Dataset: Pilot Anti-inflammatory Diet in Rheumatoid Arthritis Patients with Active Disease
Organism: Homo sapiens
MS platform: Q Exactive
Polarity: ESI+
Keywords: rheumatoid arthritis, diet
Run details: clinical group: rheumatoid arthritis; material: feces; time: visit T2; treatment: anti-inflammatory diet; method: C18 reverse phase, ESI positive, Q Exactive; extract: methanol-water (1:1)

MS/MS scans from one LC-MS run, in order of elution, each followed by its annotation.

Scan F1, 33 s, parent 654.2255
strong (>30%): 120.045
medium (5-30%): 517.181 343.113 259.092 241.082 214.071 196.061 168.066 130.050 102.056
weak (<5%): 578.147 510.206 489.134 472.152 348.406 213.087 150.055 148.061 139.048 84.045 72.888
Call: C27H36N5O14+; most likely C27H35N5O14 as [M+H]+. No structure assigned. (p = 0.94).
Chance of each structure for C27H35N5O14 [M+H]+: Nc1ccc(C(=O)NC(CCC(=O)NC(CCC(=O)NC(CCC(=O)NC(CCC(=O)O)C(=O)O)C(=O)O)C(=O)O)C(=O)O)cc1 (in silico): 0.22; not listed: 0.78
Assigned peaks: 259.092 = C10H15N2O6+; 241.082 = C10H13N2O5+; 214.071 = C9H12NO5+; 213.087 = C9H13N2O4+; 196.061 = C9H10NO4+; 168.066 = C8H10NO3+; 148.061 = C5H10NO4+; 130.050 = C5H8NO3+; 120.045 = C7H6NO+; 102.056 = C4H8NO2+; 84.045 = C4H6NO+

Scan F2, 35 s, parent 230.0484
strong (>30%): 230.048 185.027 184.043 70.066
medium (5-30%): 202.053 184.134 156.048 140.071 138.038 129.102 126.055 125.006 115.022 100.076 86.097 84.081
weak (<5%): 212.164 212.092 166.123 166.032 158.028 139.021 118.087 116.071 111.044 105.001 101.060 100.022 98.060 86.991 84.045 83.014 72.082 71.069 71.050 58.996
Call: C9H12NO4S+; most likely C9H11NO4S as [M+H]+. No structure assigned. (p = 0.76).
Chance of each structure for C9H11NO4S [M+H]+: CC1=C(C)C(=O)N(C(CS)C(=O)O)C1=O (in silico): 0.07; CC1=C(O)C(=O)C2(C)SCC(C(=O)O)N12: 0.05; not listed: 0.88
Assigned peaks: 230.048 = C9H12NO4S+ (precursor); 202.053 = C8H12NO3S+ (CO lost); 185.027 = C8H9O3S+ (CH3NO lost); 184.043 = C8H10NO2S+ (CH2O2 lost); 166.032 = C8H8NOS+ (CH2O2 + H2O lost); 156.048 = C7H10NOS+ (C2H2O3 lost); 140.071 = C7H10NO2+ (C2H2O2S lost); 138.038 = C7H8NS+ (C2H4O4 lost); 126.055 = C6H8NO2+; 125.006 = C6H5OS+; 115.022 = C5H7OS+; 101.060 = C5H9O2+; 100.076 = C5H10NO+; 84.081 = C5H10N+; 70.066 = C4H8N+

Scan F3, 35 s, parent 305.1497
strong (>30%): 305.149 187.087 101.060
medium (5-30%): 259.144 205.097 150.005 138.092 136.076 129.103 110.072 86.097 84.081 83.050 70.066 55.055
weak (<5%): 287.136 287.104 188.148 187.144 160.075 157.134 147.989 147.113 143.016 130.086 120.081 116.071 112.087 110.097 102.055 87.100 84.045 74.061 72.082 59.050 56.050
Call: Composition C16H21N2O4+; not identified further. (p = 0.98).
Assigned peaks: 305.149 = C16H21N2O4+ (precursor); 259.144 = C15H19N2O2+ (CH2O2 lost); 205.097 = C11H13N2O2+; 187.087 = C11H11N2O+; 157.134 = C8H17N2O+; 147.113 = C6H15N2O2+; 138.092 = C8H12NO+; 136.076 = C8H10NO+; 130.086 = C6H12NO2+; 129.103 = C6H13N2O+; 120.081 = C8H10N+; 116.071 = C5H10NO2+; 110.097 = C7H12N+; 102.055 = C4H8NO2+; 101.060 = C5H9O2+; 86.097 = C5H12N+; 84.081 = C5H10N+; 84.045 = C4H6NO+; 83.050 = C5H7O+; 74.061 = C3H8NO+; 72.082 = C4H10N+; 70.066 = C4H8N+; 59.050 = C3H7O+; 56.050 = C3H6N+; 55.055 = C4H7+

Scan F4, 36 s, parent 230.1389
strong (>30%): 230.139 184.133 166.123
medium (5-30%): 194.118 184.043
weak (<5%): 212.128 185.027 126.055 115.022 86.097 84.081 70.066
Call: C11H20NO4+; most likely C11H19NO4 as [M+H]+. No structure assigned. Class: Carboxylic acids and derivatives. (p = 0.97).
Chance of each structure for C11H19NO4 [M+H]+: 1-(5-carboxypentyl)pyrrolidine-2-carboxylic acid, O=C(O)CCCCCN1CCCC1C(=O)O: 0.24; CC(C)CC(C(=O)O)N1CCCC1C(=O)O: 0.13; O=C(O)CCCC(NC1CCCC1)C(=O)O: 0.05; C=CCCCNC(CCCC(=O)O)C(=O)O (in silico): 0.03; not listed: 0.55
Assigned peaks: 230.139 = C11H20NO4+ (precursor); 194.118 = C11H16NO2+ (2 H2O lost); 184.133 = C10H18NO2+ (CH2O2 lost); 166.123 = C10H16NO+ (CH2O2 + H2O lost)

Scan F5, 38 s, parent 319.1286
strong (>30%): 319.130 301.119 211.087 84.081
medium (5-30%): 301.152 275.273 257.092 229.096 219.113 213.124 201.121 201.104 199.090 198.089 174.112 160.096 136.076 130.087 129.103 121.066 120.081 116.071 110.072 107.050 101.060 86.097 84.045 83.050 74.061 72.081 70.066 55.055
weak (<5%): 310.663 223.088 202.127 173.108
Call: Tentative composition C16H19N2O5+. (p = 0.62).
Assigned peaks: 319.130 = C16H19N2O5+ (precursor); 301.119 = C16H17N2O4+ (H2O lost); 257.092 = C14H13N2O3+ (C2H6O2 lost); 223.088 = C14H11N2O+ (C2H8O4 lost); 219.113 = C12H15N2O2+; 211.087 = C13H11N2O+; 201.104 = C12H13N2O+; 173.108 = C11H13N2+; 160.096 = C7H14NO3+; 136.076 = C8H10NO+; 130.087 = C6H12NO2+; 129.103 = C6H13N2O+; 121.066 = C8H9O+; 120.081 = C8H10N+; 116.071 = C5H10NO2+; 107.050 = C7H7O+; 101.060 = C5H9O2+; 86.097 = C5H12N+; 84.081 = C5H10N+; 84.045 = C4H6NO+; 83.050 = C5H7O+; 74.061 = C3H8NO+; 72.081 = C4H10N+; 70.066 = C4H8N+; 55.055 = C4H7+

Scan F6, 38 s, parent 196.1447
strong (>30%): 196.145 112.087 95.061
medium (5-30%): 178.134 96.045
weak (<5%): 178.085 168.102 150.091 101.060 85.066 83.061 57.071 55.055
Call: C10H18N3O+; most likely C10H17N3O as [M+H]+. No structure assigned. (p = 0.99).
Assigned peaks: 196.145 = C10H18N3O+ (precursor); 178.134 = C10H16N3+ (H2O lost); 112.087 = C5H10N3+ (C5H8O lost); 96.045 = C5H6NO+; 95.061 = C5H7N2+

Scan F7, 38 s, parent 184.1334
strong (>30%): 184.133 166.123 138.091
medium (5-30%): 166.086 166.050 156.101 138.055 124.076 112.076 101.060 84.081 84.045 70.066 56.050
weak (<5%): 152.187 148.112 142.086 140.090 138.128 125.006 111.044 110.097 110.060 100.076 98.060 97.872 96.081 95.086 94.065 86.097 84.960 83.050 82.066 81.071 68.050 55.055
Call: Composition C10H18NO2+; not identified further. (p = 1.00).
Assigned peaks: 184.133 = C10H18NO2+ (precursor); 166.123 = C10H16NO+ (H2O lost); 156.101 = C8H14NO2+ (C2H4 lost); 148.112 = C10H14N+ (2 H2O lost); 138.128 = C9H16N+ (CH2O2 lost); 138.091 = C8H12NO+ (C2H6O lost); 124.076 = C7H10NO+ (C3H8O lost); 112.076 = C6H10NO+ (C4H8O lost); 111.044 = C6H7O2+ (C4H11N lost); 110.097 = C7H12N+ (C3H6O2 lost); 110.060 = C6H8NO+ (C4H10O lost); 101.060 = C5H9O2+ (C5H9N lost); 100.076 = C5H10NO+ (C5H8O lost); 98.060 = C5H8NO+ (C5H10O lost); 96.081 = C6H10N+ (C4H8O2 lost); 95.086 = C7H11+ (C3H7NO2 lost); 94.065 = C6H8N+ (C4H10O2 lost); 86.097 = C5H12N+ (C5H6O2 lost); 84.081 = C5H10N+; 84.045 = C4H6NO+; 83.050 = C5H7O+; 82.066 = C5H8N+; 81.071 = C6H9+; 70.066 = C4H8N+; 68.050 = C4H6N+; 56.050 = C3H6N+; 55.055 = C4H7+

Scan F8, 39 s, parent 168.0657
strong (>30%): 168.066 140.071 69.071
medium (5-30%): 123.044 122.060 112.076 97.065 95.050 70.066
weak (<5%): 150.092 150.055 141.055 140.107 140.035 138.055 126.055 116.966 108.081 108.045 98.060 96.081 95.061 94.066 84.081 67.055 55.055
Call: Composition C8H10NO3+; not identified further. (p = 0.99).
Assigned peaks: 168.066 = C8H10NO3+ (precursor); 141.055 = C7H9O3+ (HCN lost); 140.071 = C7H10NO2+ (CO lost); 123.044 = C7H7O2+ (CH3NO lost); 122.060 = C7H8NO+ (CH2O2 lost); 112.076 = C6H10NO+ (C2O2 lost); 97.065 = C6H9O+ (C2HNO2 lost); 95.050 = C6H7O+ (C2H3NO2 lost); 70.066 = C4H8N+ (C4H2O3 lost); 69.071 = C5H9+ (C3HNO3 lost)

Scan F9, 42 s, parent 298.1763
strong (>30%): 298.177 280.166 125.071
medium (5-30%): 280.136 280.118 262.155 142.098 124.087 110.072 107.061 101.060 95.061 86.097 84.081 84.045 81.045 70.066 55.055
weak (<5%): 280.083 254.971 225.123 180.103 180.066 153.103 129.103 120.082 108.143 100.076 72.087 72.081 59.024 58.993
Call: C14H24N3O4+; most likely C14H23N3O4 as [M+H]+. No structure assigned. Class: Fatty Acyls. (p = 0.91).
Chance of each structure for C14H23N3O4 [M+H]+: O=C(O)CCCCCCC(=O)NC(CO)Cc1cnc[nH]1 (in silico): 0.20; not listed: 0.80
Assigned peaks: 298.177 = C14H24N3O4+ (precursor); 280.166 = C14H22N3O3+ (H2O lost); 262.155 = C14H20N3O2+ (2 H2O lost); 153.103 = C8H13N2O+; 142.098 = C6H12N3O+; 129.103 = C6H13N2O+; 125.071 = C6H9N2O+; 124.087 = C6H10N3+; 120.082 = C8H10N+; 110.072 = C5H8N3+; 107.061 = C6H7N2+; 101.060 = C5H9O2+; 95.061 = C5H7N2+; 86.097 = C5H12N+; 84.081 = C5H10N+; 84.045 = C4H6NO+; 81.045 = C4H5N2+; 70.066 = C4H8N+; 55.055 = C4H7+

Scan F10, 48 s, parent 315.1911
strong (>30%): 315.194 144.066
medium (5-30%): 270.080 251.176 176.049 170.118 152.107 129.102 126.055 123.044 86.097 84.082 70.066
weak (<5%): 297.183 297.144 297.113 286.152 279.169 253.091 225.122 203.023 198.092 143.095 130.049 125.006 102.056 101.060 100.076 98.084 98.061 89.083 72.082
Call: C15H27N2O5+; most likely C15H26N2O5 as [M+H]+. No structure assigned. (p = 0.78).
Assigned peaks: 315.194 = C15H27N2O5+ (precursor); 251.176 = C14H23N2O2+ (CH2O2 + H2O lost); 170.118 = C9H16NO2+; 152.107 = C9H14NO+; 144.066 = C6H10NO3+; 129.102 = C6H13N2O+; 126.055 = C6H8NO2+; 123.044 = C7H7O2+; 101.060 = C5H9O2+; 98.061 = C5H8NO+; 86.097 = C5H12N+; 84.082 = C5H10N+; 70.066 = C4H8N+

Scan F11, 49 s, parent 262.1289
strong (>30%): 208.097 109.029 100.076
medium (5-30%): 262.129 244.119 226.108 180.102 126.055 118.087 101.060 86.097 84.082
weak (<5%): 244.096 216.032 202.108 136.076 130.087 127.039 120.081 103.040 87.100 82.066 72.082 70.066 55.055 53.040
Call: C11H20NO6+; most likely C11H19NO6 as [M+H]+. No structure assigned. (p = 0.94).
Chance of each structure for C11H19NO6 [M+H]+: CC(O)(CC(=O)O)CC(=O)NCCCCC(=O)O (in silico): 0.14; not listed: 0.86
Assigned peaks: 262.129 = C11H20NO6+ (precursor); 244.119 = C11H18NO5+ (H2O lost); 226.108 = C11H16NO4+ (2 H2O lost); 208.097 = C11H14NO3+ (3 H2O lost); 180.102 = C10H14NO2+ (CH6O4 lost); 126.055 = C6H8NO2+; 120.081 = C8H10N+; 118.087 = C5H12NO2+; 109.029 = C6H5O2+; 101.060 = C5H9O2+; 100.076 = C5H10NO+; 86.097 = C5H12N+; 84.082 = C5H10N+; 82.066 = C5H8N+

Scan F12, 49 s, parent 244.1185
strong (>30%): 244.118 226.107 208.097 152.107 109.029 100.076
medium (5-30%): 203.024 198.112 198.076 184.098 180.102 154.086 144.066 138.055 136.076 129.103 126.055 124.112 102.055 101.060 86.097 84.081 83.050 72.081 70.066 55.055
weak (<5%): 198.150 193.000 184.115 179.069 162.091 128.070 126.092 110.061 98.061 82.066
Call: C11H18NO5+; most likely C11H17NO5 as [M+H]+. No structure assigned. (p = 0.78).
Chance of each structure for C11H17NO5 [M+H]+: CC(C)C(NC(=O)CC=CCC(=O)O)C(=O)O (in silico): 0.13; CC(C(=O)O)=C(C)C(=O)NC(C(=O)O)C(C)C: 0.06; not listed: 0.81
Assigned peaks: 244.118 = C11H18NO5+ (precursor); 226.107 = C11H16NO4+ (H2O lost); 208.097 = C11H14NO3+ (2 H2O lost); 198.112 = C10H16NO3+ (CH2O2 lost); 198.076 = C9H12NO4+ (C2H6O lost); 184.098 = C9H14NO3+ (C2H4O2 lost); 180.102 = C10H14NO2+ (CH2O2 + H2O lost); 162.091 = C10H12NO+ (CH6O4 lost); 154.086 = C8H12NO2+ (C3H6O3 lost); 152.107 = C9H14NO+ (C2H4O4 lost); 144.066 = C6H10NO3+; 138.055 = C7H8NO2+; 136.076 = C8H10NO+; 126.092 = C7H12NO+; 126.055 = C6H8NO2+; 124.112 = C8H14N+; 109.029 = C6H5O2+; 102.055 = C4H8NO2+; 101.060 = C5H9O2+; 100.076 = C5H10NO+; 86.097 = C5H12N+; 84.081 = C5H10N+; 83.050 = C5H7O+; 82.066 = C5H8N+; 72.081 = C4H10N+; 70.066 = C4H8N+; 55.055 = C4H7+

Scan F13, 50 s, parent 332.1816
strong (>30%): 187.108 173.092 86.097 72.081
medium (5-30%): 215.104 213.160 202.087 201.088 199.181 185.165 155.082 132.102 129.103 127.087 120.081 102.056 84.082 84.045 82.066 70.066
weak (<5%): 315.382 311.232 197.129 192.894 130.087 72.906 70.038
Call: C14H26N3O6+; most likely C14H25N3O6 as [M+H]+. No structure assigned. (p = 0.96).
Assigned peaks: 215.104 = C9H15N2O4+; 213.160 = C11H21N2O2+; 202.087 = C12H12NO2+; 201.088 = C8H13N2O4+; 199.181 = C11H23N2O+; 197.129 = C10H17N2O2+; 187.108 = C8H15N2O3+; 185.165 = C10H21N2O+; 173.092 = C7H13N2O3+; 155.082 = C7H11N2O2+; 132.102 = C6H14NO2+; 130.087 = C6H12NO2+; 129.103 = C6H13N2O+; 127.087 = C6H11N2O+; 120.081 = C8H10N+; 102.056 = C4H8NO2+; 86.097 = C5H12N+; 84.082 = C5H10N+; 84.045 = C4H6NO+; 82.066 = C5H8N+; 72.081 = C4H10N+; 70.066 = C4H8N+

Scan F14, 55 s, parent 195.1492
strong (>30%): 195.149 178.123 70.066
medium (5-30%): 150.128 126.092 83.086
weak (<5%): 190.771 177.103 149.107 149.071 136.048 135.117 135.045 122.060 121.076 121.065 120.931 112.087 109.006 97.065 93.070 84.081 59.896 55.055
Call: Composition C11H19N2O+; not identified further. (p = 0.99).
Assigned peaks: 195.149 = C11H19N2O+ (precursor); 178.123 = C11H16NO+ (NH3 lost); 150.128 = C10H16N+ (CH3NO lost); 149.107 = C9H13N2+ (C2H6O lost); 126.092 = C7H12NO+ (C4H7N lost); 97.065 = C6H9O+ (C5H10N2 lost); 83.086 = C6H11+; 70.066 = C4H8N+; 55.055 = C4H7+

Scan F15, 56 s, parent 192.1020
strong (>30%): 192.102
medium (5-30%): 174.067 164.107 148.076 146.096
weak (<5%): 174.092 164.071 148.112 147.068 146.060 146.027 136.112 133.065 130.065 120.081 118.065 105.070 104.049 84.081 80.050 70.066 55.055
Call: Composition C11H14NO2+; not identified further. (p = 0.98).
Assigned peaks: 192.102 = C11H14NO2+ (precursor); 174.092 = C11H12NO+ (H2O lost); 164.107 = C10H14NO+ (CO lost); 164.071 = C9H10NO2+ (C2H4 lost); 148.112 = C10H14N+ (CO2 lost); 148.076 = C9H10NO+ (C2H4O lost); 147.068 = C9H9NO+•; 146.096 = C10H12N+ (CH2O2 lost); 146.060 = C9H8NO+ (C2H6O lost); 136.112 = C9H14N+ (C2O2 lost); 133.065 = C9H9O+ (C2H5NO lost); 130.065 = C9H8N+ (C2H6O2 lost); 120.081 = C8H10N+ (C3H4O2 lost); 118.065 = C8H8N+ (C3H6O2 lost); 105.070 = C8H9+ (C3H5NO2 lost); 104.049 = C7H6N+ (C4H8O2 lost); 84.081 = C5H10N+; 80.050 = C5H6N+; 70.066 = C4H8N+; 55.055 = C4H7+

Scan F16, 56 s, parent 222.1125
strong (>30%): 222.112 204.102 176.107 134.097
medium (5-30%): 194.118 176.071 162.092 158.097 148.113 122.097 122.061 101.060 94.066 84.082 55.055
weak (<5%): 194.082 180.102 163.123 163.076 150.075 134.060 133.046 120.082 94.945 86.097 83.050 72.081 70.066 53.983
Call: C12H16NO3+; most likely C12H15NO3 as [M+H]+. No structure assigned. (p = 0.94).
Assigned peaks: 222.112 = C12H16NO3+ (precursor); 204.102 = C12H14NO2+ (H2O lost); 194.118 = C11H16NO2+ (CO lost); 180.102 = C10H14NO2+ (C2H2O lost); 176.107 = C11H14NO+ (CH2O2 lost); 176.071 = C10H10NO2+ (C2H6O lost); 162.092 = C10H12NO+ (C2H4O2 lost); 158.097 = C11H12N+ (CH2O2 + H2O lost); 148.113 = C10H14N+ (C2H2O3 lost); 134.097 = C9H12N+ (C3H4O3 lost); 122.097 = C8H12N+; 122.061 = C7H8NO+; 101.060 = C5H9O2+; 94.066 = C6H8N+; 86.097 = C5H12N+; 84.082 = C5H10N+; 70.066 = C4H8N+; 55.055 = C4H7+

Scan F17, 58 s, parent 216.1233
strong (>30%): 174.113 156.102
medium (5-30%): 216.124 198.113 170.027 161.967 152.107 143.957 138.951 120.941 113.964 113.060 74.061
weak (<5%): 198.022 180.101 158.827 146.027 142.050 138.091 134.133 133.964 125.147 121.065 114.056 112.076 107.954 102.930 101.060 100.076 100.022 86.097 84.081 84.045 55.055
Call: Composition C10H18NO4+; not identified further. Another ion of the same compound would help confirm this. (p = 0.91).
Assigned peaks: 216.124 = C10H18NO4+ (precursor); 198.113 = C10H16NO3+ (H2O lost); 174.113 = C8H16NO3+ (C2H2O lost); 156.102 = C8H14NO2+ (C2H4O2 lost); 152.107 = C9H14NO+ (CH2O2 + H2O lost); 113.060 = C6H9O2+; 101.060 = C5H9O2+; 84.081 = C5H10N+; 74.061 = C3H8NO+

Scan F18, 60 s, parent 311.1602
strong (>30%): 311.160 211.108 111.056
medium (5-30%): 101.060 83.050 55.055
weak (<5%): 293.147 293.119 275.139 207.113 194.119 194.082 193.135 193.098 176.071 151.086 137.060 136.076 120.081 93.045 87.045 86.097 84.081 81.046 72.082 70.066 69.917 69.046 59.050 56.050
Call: Composition C15H23N2O5+; not identified further. Another ion of the same compound would help confirm this. (p = 0.92).
Assigned peaks: 311.160 = C15H23N2O5+ (precursor); 275.139 = C15H19N2O3+ (2 H2O lost); 211.108 = C10H15N2O3+; 207.113 = C11H15N2O2+; 193.098 = C10H13N2O2+; 176.071 = C10H10NO2+; 111.056 = C5H7N2O+; 101.060 = C5H9O2+; 93.045 = C5H5N2+; 84.081 = C5H10N+; 83.050 = C5H7O+; 70.066 = C4H8N+; 55.055 = C4H7+
